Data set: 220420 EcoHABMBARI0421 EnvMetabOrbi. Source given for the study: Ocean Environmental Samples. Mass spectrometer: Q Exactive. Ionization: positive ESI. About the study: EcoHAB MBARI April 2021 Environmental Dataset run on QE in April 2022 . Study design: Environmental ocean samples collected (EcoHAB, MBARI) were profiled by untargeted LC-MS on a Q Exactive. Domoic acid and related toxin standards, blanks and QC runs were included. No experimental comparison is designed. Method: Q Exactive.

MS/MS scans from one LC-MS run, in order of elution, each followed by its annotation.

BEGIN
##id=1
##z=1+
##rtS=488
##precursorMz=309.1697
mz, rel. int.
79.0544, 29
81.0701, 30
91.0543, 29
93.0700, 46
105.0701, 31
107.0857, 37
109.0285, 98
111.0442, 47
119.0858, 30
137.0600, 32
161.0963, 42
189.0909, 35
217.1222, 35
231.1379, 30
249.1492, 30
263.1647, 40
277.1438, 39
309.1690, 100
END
Assigned ions: 111.0442 C6H7O2+, 109.0285 C6H5O2+, 93.0700 C7H9+. Composition C17H25O5+; not identified further.

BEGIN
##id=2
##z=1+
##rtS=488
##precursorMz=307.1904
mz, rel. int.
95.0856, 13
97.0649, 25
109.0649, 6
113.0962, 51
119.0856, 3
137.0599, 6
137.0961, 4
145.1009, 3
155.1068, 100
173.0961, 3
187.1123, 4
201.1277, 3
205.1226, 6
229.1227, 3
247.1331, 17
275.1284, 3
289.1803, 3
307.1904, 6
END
Composition C18H27O4+; not identified further.

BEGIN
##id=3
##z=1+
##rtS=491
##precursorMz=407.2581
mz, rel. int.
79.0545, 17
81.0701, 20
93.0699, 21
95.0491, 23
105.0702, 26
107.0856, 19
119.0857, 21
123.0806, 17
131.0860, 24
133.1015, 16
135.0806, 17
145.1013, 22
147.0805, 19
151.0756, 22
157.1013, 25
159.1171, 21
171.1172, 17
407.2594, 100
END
Assigned ions: 157.1013 C12H13+, 151.0756 C9H11O2+, 145.1013 C11H13+, 131.0860 C10H11+, 105.0702 C8H9+, 95.0491 C6H7O+. Ion formula probably C27H35O3+.

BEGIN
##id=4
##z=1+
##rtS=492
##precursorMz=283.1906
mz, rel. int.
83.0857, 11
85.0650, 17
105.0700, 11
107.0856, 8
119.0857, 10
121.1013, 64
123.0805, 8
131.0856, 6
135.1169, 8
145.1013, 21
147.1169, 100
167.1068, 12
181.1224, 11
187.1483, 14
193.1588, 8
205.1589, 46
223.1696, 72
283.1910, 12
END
Fragment formulas: 223.1696 C14H23O2+, 147.1169 C11H15+, 121.1013 C9H13+. Composition C16H27O4+; not identified further.

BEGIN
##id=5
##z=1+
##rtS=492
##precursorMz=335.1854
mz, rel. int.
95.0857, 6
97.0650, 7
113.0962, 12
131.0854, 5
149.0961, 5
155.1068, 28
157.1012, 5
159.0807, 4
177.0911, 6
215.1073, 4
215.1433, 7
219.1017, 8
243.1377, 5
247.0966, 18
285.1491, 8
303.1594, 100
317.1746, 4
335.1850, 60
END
Peaks explained: 303.1594 C18H23O4+, 247.0966 C14H15O4+, 155.1068 C9H15O2+, 113.0962 C7H13O+. Composition C19H27O5+; not identified further.

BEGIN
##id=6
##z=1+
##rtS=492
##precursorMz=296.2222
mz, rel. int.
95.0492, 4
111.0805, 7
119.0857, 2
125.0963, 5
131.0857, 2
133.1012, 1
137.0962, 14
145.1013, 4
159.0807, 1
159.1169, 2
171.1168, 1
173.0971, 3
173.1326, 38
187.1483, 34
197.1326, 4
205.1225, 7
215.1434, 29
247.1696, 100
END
Likely formula C17H26O3 ([M+NH4]+, ion C17H30NO3+).

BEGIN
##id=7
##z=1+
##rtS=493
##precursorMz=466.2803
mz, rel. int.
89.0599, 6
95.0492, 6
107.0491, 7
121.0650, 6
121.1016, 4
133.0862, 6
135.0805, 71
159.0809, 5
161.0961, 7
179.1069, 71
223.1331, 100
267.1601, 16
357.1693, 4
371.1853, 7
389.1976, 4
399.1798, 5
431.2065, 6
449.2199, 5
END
Peaks explained: 223.1331 C13H19O3+, 179.1069 C11H15O2+, 135.0805 C9H11O+. Likely formula C25H36O7 ([M+NH4]+, ion C25H40NO7+). Likely class: Benzene and substituted derivatives.
Ranked candidates for C25H36O7 [M+NH4]+: CC(C)(c1ccc(OCCOCCO)cc1)c1ccc(OCCOCCOCCO)cc1 (in silico), p=0.21; something else, p=0.79

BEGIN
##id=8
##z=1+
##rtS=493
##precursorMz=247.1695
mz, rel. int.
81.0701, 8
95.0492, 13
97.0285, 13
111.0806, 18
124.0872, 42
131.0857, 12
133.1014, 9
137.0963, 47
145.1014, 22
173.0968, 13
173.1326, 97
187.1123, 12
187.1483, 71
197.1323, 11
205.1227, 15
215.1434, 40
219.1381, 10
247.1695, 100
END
Assigned ions: 215.1434 C15H19O+, 187.1483 C14H19+, 173.1326 C13H17+, 137.0963 C9H13O+. Composition C16H23O2+; not identified further. Possibly an in-source product of 6.

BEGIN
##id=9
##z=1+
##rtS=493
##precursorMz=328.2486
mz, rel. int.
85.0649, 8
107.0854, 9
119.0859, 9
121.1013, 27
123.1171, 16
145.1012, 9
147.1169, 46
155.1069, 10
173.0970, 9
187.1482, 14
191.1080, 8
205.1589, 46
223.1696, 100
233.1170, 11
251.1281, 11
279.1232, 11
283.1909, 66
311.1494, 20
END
Assigned ions: 283.1909 C16H27O4+, 223.1696 C14H23O2+. Likely formula C18H30O4 ([M+NH4]+, ion C18H34NO4+).

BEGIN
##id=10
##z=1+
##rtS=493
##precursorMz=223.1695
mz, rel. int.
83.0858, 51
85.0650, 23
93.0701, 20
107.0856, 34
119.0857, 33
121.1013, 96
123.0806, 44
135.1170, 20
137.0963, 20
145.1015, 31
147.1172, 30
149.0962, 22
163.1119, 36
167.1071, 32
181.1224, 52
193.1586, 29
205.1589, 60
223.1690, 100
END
Assigned ions: 205.1589 C14H21O+, 181.1224 C11H17O2+, 121.1013 C9H13+, 83.0858 C6H11+. Composition C14H23O2+; not identified further.

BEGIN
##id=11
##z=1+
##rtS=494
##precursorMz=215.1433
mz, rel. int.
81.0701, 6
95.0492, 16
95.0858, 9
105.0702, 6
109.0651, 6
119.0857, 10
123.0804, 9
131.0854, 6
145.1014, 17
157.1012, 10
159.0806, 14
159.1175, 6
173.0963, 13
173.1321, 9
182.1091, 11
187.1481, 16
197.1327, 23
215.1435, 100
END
Peaks explained: 197.1327 C15H17+, 187.1481 C14H19+, 173.0963 C12H13O+, 159.0806 C11H11O+, 145.1014 C11H13+, 95.0492 C6H7O+. Composition C15H19O+; not identified further. Likely class: Prenol lipids.

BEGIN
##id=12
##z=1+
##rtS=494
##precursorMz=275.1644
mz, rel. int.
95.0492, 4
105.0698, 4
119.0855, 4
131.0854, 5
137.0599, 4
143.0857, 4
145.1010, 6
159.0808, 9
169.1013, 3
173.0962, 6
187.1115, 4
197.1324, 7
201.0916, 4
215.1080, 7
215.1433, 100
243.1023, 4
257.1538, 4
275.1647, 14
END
Peaks explained: 215.1433 C15H19O+, 159.0808 C11H11O+. Composition C17H23O3+; not identified further.

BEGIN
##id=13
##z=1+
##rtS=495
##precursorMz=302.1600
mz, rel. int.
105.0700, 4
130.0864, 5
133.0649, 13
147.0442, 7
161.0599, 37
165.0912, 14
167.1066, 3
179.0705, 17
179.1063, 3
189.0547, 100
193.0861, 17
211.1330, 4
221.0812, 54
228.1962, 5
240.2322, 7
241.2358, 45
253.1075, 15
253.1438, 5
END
Fragment formulas: 221.0812 C12H13O4+, 193.0861 C11H13O3+, 189.0547 C11H9O3+, 161.0599 C10H9O2+. Likely formula C14H20O6 ([M+NH4]+, ion C14H24NO6+).

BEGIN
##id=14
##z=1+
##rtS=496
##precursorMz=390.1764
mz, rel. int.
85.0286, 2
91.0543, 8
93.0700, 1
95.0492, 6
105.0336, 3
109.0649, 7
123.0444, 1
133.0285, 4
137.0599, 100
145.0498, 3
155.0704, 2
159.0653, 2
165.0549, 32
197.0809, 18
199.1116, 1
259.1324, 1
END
Fragments: 197.0809 C10H13O4+, 165.0549 C9H9O3+, 137.0599 C8H9O2+. Likely formula C17H24O9 ([M+NH4]+, ion C17H28NO9+).

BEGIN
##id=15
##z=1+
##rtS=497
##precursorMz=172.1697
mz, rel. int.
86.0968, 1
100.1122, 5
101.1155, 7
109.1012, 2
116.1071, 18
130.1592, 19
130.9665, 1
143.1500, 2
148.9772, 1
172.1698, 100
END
Assigned ions: 130.1592 C8H20N+, 116.1071 C6H14NO+, 109.1012 C8H13+, 100.1122 C6H14N+. Likely formula C10H21NO ([M+H]+, ion C10H22NO+).
Ranked candidates for C10H21NO [M+H]+: N,N-Dibutylacetamide, CCCCN(CCCC)C(C)=O, p=0.12; something else, p=0.88

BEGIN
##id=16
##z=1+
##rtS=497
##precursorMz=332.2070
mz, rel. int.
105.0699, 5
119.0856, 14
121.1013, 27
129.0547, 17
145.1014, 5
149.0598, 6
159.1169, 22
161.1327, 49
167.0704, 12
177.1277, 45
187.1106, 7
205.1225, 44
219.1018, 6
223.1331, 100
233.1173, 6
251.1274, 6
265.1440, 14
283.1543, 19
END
Fragments: 223.1331 C13H19O3+, 177.1277 C12H17O+, 161.1327 C12H17+. Likely formula C16H26O6 ([M+NH4]+, ion C16H30NO6+).

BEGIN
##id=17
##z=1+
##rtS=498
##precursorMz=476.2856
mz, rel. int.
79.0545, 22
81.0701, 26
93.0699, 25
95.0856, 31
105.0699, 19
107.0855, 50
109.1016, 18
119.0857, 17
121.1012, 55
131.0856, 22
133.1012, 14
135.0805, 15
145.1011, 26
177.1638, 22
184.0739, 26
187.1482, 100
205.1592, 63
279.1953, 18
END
Peaks explained: 205.1592 C14H21O+, 187.1482 C14H19+, 121.1012 C9H13+, 107.0855 C8H11+, 95.0856 C7H11+, 81.0701 C6H9+. Likely formula C23H38O9 ([M+NH4]+, ion C23H42NO9+).

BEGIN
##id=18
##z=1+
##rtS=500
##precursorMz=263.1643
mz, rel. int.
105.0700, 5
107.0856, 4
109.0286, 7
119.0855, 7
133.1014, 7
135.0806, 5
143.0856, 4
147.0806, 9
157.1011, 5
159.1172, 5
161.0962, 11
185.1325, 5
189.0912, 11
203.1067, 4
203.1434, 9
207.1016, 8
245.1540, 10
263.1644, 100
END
Fragment formulas: 245.1540 C16H21O2+, 189.0912 C12H13O2+, 161.0962 C11H13O+, 147.0806 C10H11O+. Composition C16H23O3+; not identified further.

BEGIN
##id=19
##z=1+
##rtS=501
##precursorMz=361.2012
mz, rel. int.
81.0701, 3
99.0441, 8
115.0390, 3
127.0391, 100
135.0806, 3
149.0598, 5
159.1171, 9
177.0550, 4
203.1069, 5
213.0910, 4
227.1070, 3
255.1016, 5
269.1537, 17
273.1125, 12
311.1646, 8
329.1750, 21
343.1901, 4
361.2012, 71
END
Main product ions: 329.1750 C20H25O4+, 127.0391 C6H7O3+. Composition C21H29O5+; not identified further.

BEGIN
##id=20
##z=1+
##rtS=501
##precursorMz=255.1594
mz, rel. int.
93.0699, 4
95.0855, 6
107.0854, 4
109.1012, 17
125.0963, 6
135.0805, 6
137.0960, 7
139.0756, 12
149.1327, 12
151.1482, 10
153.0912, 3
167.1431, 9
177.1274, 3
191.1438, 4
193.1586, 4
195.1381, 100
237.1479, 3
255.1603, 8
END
Peaks explained: 195.1381 C12H19O2+, 109.1012 C8H13+. Composition C14H23O4+; not identified further.
